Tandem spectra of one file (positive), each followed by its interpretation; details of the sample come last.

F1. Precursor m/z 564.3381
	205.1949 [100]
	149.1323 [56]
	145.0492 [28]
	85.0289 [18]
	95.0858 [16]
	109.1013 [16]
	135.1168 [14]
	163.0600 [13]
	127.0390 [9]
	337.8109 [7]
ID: Ion C27H50NO11+, likely [M+NH4]+ of C27H46O11; structure open. Elutes at 6.3 min.
Fragment ions: 205.1949 C15H25+; 163.0600 C6H11O5+; 149.1323 C11H17+; 145.0492 C6H9O4+; 135.1168 C10H15+; 127.0390 C6H7O3+; 109.1013 C8H13+; 95.0858 C7H11+; 85.0289 C4H5O2+

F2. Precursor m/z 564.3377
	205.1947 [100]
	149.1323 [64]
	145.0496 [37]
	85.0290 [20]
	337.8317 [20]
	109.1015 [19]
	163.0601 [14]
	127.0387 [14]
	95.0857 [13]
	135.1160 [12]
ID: Ion C27H50NO11+, likely [M+NH4]+ of C27H46O11; structure open. Elutes at 6.3 min.
Fragment ions: 205.1947 C15H25+; 163.0601 C6H11O5+; 149.1323 C11H17+; 145.0496 C6H9O4+; 135.1160 C10H15+; 127.0387 C6H7O3+; 109.1015 C8H13+; 95.0857 C7H11+; 85.0290 C4H5O2+

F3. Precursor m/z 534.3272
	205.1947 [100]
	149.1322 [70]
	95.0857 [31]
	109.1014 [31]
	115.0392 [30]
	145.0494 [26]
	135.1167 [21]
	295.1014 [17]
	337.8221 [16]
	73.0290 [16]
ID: Level 3: related to the [M+NH4]+ ion of Linalyl beta-vicianoside, C=CC(C)(CCC=C(C)C)OC1OC(COC2OCC(O)C(O)C2O)C(O)C(O)C1O, with +C5H8 (+68.0626 Da). (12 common, 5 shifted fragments) Likely C26H44O10, observed as [M+NH4]+. Treat the relationship as a lead only. Elutes at 6.5 min.
Fragment ions: 295.1014 C11H19O9+; 205.1947 C15H25+; 149.1322 C11H17+; 145.0494 C6H9O4+; 135.1167 C10H15+; 115.0392 C5H7O3+; 109.1014 C8H13+; 95.0857 C7H11+; 73.0290 C3H5O2+

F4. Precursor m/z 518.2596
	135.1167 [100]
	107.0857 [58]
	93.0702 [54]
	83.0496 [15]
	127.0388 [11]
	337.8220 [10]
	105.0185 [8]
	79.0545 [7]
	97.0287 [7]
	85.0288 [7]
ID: Ion C24H40NO11+, likely [M+NH4]+ of C24H36O11; structure open. Elutes at 6.6 min.
Fragment ions: 135.1167 C10H15+; 127.0388 C6H7O3+; 107.0857 C8H11+; 105.0185 C3H5O4+; 97.0287 C5H5O2+; 93.0702 C7H9+; 85.0288 C4H5O2+; 83.0496 C5H7O+; 79.0545 C6H7+

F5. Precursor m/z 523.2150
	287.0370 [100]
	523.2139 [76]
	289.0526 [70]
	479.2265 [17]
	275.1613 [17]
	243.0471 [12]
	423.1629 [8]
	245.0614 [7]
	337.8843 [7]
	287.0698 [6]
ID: Ion C24H36NaO11+, likely [M+Na]+ of C24H36O11; structure open. Elutes at 6.6 min.
Fragment ions: 523.2139 C24H36NaO11+ (precursor); 479.2265 C23H36NaO9+ loss of CO2; 423.1629 C19H28NaO9+; 289.0526 C9H14NaO9+; 287.0698 C19H11O3+; 287.0370 C9H12NaO9+; 275.1613 C15H24NaO3+; 243.0471 C8H12NaO7+

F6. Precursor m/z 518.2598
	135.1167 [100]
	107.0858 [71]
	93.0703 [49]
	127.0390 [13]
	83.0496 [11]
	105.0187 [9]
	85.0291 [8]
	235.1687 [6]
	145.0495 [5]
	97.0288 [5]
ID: Ion C24H40NO11+, likely [M+NH4]+ of C24H36O11; structure open. Elutes at 6.6 min.
Fragment ions: 235.1687 C15H23O2+; 145.0495 C6H9O4+; 135.1167 C10H15+; 127.0390 C6H7O3+; 107.0858 C8H11+; 105.0187 C3H5O4+; 97.0288 C5H5O2+; 93.0703 C7H9+; 85.0291 C4H5O2+; 83.0496 C5H7O+

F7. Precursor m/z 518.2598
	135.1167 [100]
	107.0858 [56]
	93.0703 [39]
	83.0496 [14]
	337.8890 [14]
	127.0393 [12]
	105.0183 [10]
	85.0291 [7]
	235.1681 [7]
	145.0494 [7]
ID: Ion C24H40NO11+, likely [M+NH4]+ of C24H36O11; structure open. Elutes at 6.6 min.
Fragment ions: 145.0494 C6H9O4+; 135.1167 C10H15+; 127.0393 C6H7O3+; 107.0858 C8H11+; 105.0183 C3H5O4+; 93.0703 C7H9+; 85.0291 C4H5O2+; 83.0496 C5H7O+

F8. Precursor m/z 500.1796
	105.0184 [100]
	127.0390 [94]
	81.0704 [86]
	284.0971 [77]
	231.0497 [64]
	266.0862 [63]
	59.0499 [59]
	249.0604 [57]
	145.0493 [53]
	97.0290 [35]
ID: Ion formula C19H34NO12S+; adduct and structure open. Elutes at 6.6 min.
Fragment ions: 284.0971 C9H18NO9+; 266.0862 C9H16NO8+; 249.0604 C9H13O8+; 231.0497 C9H11O7+; 145.0493 C6H9O4+; 127.0390 C6H7O3+; 105.0184 C3H5O4+; 97.0290 C5H5O2+; 81.0704 C6H9+; 59.0499 C3H7O+

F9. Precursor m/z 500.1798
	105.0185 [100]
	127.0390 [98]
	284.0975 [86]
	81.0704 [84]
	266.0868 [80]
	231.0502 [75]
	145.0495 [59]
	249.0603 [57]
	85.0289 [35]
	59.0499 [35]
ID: Ion formula C19H34NO12S+; adduct and structure open. Elutes at 6.7 min.
Fragment ions: 284.0975 C9H18NO9+; 266.0868 C9H16NO8+; 249.0603 C9H13O8+; 231.0502 C9H11O7+; 145.0495 C6H9O4+; 127.0390 C6H7O3+; 105.0185 C3H5O4+; 85.0289 C4H5O2+; 81.0704 C6H9+; 59.0499 C3H7O+

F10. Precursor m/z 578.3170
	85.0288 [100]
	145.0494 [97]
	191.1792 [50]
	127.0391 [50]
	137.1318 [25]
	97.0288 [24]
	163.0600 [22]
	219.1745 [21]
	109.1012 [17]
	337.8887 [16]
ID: Ion C27H48NO12+, likely [M+NH4]+ of C27H44O12; structure open. Elutes at 6.7 min.
Fragment ions: 219.1745 C15H23O+; 191.1792 C14H23+; 163.0600 C6H11O5+; 145.0494 C6H9O4+; 137.1318 C10H17+; 127.0391 C6H7O3+; 109.1012 C8H13+; 97.0288 C5H5O2+; 85.0288 C4H5O2+

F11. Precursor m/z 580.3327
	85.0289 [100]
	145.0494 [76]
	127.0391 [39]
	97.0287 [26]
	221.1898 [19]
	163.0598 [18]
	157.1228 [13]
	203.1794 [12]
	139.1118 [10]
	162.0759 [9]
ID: Ion C27H50NO12+, likely [M+NH4]+ of C27H46O12; structure open. Elutes at 6.8 min.
Fragment ions: 221.1898 C15H25O+; 203.1794 C15H23+; 163.0598 C6H11O5+; 162.0759 C6H12NO4+; 157.1228 C9H17O2+; 145.0494 C6H9O4+; 139.1118 C9H15O+; 127.0391 C6H7O3+; 97.0287 C5H5O2+; 85.0289 C4H5O2+

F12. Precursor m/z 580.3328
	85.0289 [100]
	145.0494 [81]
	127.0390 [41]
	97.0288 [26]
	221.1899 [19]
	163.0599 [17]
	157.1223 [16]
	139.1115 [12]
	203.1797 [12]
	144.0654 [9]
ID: Ion C27H50NO12+, likely [M+NH4]+ of C27H46O12; structure open. Elutes at 6.8 min.
Fragment ions: 221.1899 C15H25O+; 203.1797 C15H23+; 163.0599 C6H11O5+; 157.1223 C9H17O2+; 145.0494 C6H9O4+; 139.1115 C9H15O+; 127.0390 C6H7O3+; 97.0288 C5H5O2+; 85.0289 C4H5O2+

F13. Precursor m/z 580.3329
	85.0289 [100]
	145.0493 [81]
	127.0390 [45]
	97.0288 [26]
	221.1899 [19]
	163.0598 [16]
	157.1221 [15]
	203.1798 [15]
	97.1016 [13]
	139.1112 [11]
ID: Ion C27H50NO12+, likely [M+NH4]+ of C27H46O12; structure open. Elutes at 6.9 min.
Fragment ions: 221.1899 C15H25O+; 203.1798 C15H23+; 163.0598 C6H11O5+; 157.1221 C9H17O2+; 145.0493 C6H9O4+; 139.1112 C9H15O+; 127.0390 C6H7O3+; 97.1016 C7H13+; 97.0288 C5H5O2+; 85.0289 C4H5O2+

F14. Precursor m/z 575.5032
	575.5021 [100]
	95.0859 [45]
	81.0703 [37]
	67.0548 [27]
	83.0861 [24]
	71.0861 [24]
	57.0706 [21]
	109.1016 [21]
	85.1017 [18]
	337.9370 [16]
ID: Ion C37H67O4+, likely [M+H-H2O]+ of C37H68O5; structure open. Elutes at 7.2 min.
Fragment ions: 575.5021 C37H67O4+ (precursor); 109.1016 C8H13+; 95.0859 C7H11+; 85.1017 C6H13+; 83.0861 C6H11+; 81.0703 C6H9+; 71.0861 C5H11+; 67.0548 C5H7+; 57.0706 C4H9+

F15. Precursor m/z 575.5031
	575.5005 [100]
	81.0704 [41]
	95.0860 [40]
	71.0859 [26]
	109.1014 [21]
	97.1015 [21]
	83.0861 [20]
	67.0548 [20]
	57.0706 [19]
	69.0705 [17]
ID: Ion C37H67O4+, likely [M+H-H2O]+ of C37H68O5; structure open. Elutes at 7.2 min.
Fragment ions: 575.5005 C37H67O4+ (precursor); 109.1014 C8H13+; 97.1015 C7H13+; 95.0860 C7H11+; 83.0861 C6H11+; 81.0704 C6H9+; 71.0859 C5H11+; 69.0705 C5H9+; 67.0548 C5H7+; 57.0706 C4H9+

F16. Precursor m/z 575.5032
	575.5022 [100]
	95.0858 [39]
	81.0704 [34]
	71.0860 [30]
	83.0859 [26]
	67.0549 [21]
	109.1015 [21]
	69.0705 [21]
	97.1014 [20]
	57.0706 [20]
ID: Ion C37H67O4+, likely [M+H-H2O]+ of C37H68O5; structure open. Elutes at 7.3 min.
Fragment ions: 575.5022 C37H67O4+ (precursor); 109.1015 C8H13+; 97.1014 C7H13+; 95.0858 C7H11+; 83.0859 C6H11+; 81.0704 C6H9+; 71.0860 C5H11+; 69.0705 C5H9+; 67.0549 C5H7+; 57.0706 C4H9+

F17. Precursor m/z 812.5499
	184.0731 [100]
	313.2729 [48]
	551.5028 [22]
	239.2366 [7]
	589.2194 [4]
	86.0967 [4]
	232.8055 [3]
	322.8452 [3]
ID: Unknown. Elutes at 7.3 min.

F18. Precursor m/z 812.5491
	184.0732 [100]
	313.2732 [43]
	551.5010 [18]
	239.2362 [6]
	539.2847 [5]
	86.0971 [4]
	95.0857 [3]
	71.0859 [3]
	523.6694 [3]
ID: Unknown. Elutes at 7.3 min.

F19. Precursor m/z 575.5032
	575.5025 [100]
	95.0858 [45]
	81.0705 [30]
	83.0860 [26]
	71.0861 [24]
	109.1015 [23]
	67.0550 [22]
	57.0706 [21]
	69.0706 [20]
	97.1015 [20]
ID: Ion C37H67O4+, likely [M+H-H2O]+ of C37H68O5; structure open. Elutes at 7.3 min.
Fragment ions: 575.5025 C37H67O4+ (precursor); 109.1015 C8H13+; 97.1015 C7H13+; 95.0858 C7H11+; 83.0860 C6H11+; 81.0705 C6H9+; 71.0861 C5H11+; 69.0706 C5H9+; 67.0550 C5H7+; 57.0706 C4H9+

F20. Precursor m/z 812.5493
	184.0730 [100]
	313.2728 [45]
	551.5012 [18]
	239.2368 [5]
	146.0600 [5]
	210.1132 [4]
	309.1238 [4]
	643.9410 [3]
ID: No annotation. Elutes at 7.3 min.

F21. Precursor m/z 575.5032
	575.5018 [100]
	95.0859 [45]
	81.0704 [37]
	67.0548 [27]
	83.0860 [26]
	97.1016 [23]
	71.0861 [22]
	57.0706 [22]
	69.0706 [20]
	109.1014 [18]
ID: Ion C37H67O4+, likely [M+H-H2O]+ of C37H68O5; structure open. Elutes at 7.3 min.
Fragment ions: 575.5018 C37H67O4+ (precursor); 109.1014 C8H13+; 97.1016 C7H13+; 95.0859 C7H11+; 83.0860 C6H11+; 81.0704 C6H9+; 71.0861 C5H11+; 69.0706 C5H9+; 67.0548 C5H7+; 57.0706 C4H9+

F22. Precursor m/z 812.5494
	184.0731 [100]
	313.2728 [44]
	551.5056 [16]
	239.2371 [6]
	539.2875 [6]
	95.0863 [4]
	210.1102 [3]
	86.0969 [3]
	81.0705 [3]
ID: Unknown. Elutes at 7.3 min.

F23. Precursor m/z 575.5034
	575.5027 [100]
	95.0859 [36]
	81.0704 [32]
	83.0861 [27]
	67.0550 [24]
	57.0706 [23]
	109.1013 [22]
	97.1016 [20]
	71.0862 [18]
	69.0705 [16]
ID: Ion C37H67O4+, likely [M+H-H2O]+ of C37H68O5; structure open. Elutes at 7.3 min.
Fragment ions: 575.5027 C37H67O4+ (precursor); 109.1013 C8H13+; 97.1016 C7H13+; 95.0859 C7H11+; 83.0861 C6H11+; 81.0704 C6H9+; 71.0862 C5H11+; 69.0705 C5H9+; 67.0550 C5H7+; 57.0706 C4H9+

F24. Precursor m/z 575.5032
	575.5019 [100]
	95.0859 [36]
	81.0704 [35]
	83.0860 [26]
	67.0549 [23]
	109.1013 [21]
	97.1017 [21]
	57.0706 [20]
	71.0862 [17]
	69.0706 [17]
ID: Ion C37H67O4+, likely [M+H-H2O]+ of C37H68O5; structure open. Elutes at 7.3 min.
Fragment ions: 575.5019 C37H67O4+ (precursor); 109.1013 C8H13+; 97.1017 C7H13+; 95.0859 C7H11+; 83.0860 C6H11+; 81.0704 C6H9+; 71.0862 C5H11+; 69.0706 C5H9+; 67.0549 C5H7+; 57.0706 C4H9+

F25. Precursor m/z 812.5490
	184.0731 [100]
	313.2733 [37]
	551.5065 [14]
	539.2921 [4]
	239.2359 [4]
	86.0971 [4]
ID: Unassigned. Elutes at 7.3 min.

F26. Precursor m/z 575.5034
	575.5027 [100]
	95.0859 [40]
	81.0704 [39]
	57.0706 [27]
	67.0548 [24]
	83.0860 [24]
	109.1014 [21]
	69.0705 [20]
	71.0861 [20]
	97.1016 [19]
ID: Ion C37H67O4+, likely [M+H-H2O]+ of C37H68O5; structure open. Elutes at 7.3 min.
Fragment ions: 575.5027 C37H67O4+ (precursor); 109.1014 C8H13+; 97.1016 C7H13+; 95.0859 C7H11+; 83.0860 C6H11+; 81.0704 C6H9+; 71.0861 C5H11+; 69.0705 C5H9+; 67.0548 C5H7+; 57.0706 C4H9+

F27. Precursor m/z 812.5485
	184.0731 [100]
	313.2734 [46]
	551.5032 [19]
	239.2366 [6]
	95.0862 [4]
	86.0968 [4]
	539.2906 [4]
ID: Not annotated. Elutes at 7.3 min.

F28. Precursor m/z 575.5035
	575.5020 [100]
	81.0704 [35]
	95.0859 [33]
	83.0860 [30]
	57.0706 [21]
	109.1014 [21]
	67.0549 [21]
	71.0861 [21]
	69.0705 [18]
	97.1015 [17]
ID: Ion C37H67O4+, likely [M+H-H2O]+ of C37H68O5; structure open. Likely class: Glycerolipids. Elutes at 7.4 min.
Fragment ions: 575.5020 C37H67O4+ (precursor); 109.1014 C8H13+; 97.1015 C7H13+; 95.0859 C7H11+; 83.0860 C6H11+; 81.0704 C6H9+; 71.0861 C5H11+; 69.0705 C5H9+; 67.0549 C5H7+; 57.0706 C4H9+

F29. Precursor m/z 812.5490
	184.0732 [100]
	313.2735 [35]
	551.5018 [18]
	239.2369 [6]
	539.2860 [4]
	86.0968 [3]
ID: No confident match or formula. Elutes at 7.4 min.

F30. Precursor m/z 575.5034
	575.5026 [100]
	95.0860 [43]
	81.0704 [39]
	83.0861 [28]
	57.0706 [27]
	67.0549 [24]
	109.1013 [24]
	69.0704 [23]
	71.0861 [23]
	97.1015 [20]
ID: Ion C37H67O4+, likely [M+H-H2O]+ of C37H68O5; structure open. Elutes at 7.4 min.
Fragment ions: 575.5026 C37H67O4+ (precursor); 109.1013 C8H13+; 97.1015 C7H13+; 95.0860 C7H11+; 83.0861 C6H11+; 81.0704 C6H9+; 71.0861 C5H11+; 69.0704 C5H9+; 67.0549 C5H7+; 57.0706 C4H9+

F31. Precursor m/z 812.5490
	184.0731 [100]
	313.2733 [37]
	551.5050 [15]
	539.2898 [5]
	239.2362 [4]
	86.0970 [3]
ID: Unknown. Elutes at 7.4 min.

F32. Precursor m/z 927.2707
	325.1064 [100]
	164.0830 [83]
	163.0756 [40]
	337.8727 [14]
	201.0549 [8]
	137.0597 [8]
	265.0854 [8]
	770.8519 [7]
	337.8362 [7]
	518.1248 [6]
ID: Not annotated. Elutes at 7.4 min.

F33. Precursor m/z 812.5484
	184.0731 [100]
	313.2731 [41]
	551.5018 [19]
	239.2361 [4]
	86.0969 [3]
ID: No annotation. Elutes at 7.4 min.

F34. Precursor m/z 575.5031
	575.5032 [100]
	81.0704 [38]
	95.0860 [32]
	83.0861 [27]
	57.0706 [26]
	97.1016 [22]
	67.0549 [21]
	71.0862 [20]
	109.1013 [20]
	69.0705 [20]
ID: Ion C37H67O4+, likely [M+H-H2O]+ of C37H68O5; structure open. Elutes at 7.4 min.
Fragment ions: 575.5032 C37H67O4+ (precursor); 109.1013 C8H13+; 97.1016 C7H13+; 95.0860 C7H11+; 83.0861 C6H11+; 81.0704 C6H9+; 71.0862 C5H11+; 69.0705 C5H9+; 67.0549 C5H7+; 57.0706 C4H9+

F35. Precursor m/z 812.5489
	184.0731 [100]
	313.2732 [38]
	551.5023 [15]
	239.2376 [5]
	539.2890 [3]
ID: No annotation. Elutes at 7.4 min.

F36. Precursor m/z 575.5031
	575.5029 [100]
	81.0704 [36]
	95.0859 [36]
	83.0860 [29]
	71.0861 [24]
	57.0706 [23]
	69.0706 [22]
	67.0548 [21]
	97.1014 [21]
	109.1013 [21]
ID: Ion C37H67O4+, likely [M+H-H2O]+ of C37H68O5; structure open. Likely class: Glycerolipids. Elutes at 7.4 min.
Fragment ions: 575.5029 C37H67O4+ (precursor); 109.1013 C8H13+; 97.1014 C7H13+; 95.0859 C7H11+; 83.0860 C6H11+; 81.0704 C6H9+; 71.0861 C5H11+; 69.0706 C5H9+; 67.0548 C5H7+; 57.0706 C4H9+

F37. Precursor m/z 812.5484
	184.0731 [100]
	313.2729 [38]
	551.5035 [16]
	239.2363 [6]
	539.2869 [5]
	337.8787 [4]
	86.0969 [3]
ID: Not annotated. Elutes at 7.4 min.

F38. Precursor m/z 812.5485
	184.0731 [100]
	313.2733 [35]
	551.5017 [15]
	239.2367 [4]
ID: No annotation. Elutes at 7.5 min.

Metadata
Organism or sample type: Gardenia jasminoides
Instrument: Orbitrap Fusion
Setting: botanical garden, adult live plants
Material: flower
Title: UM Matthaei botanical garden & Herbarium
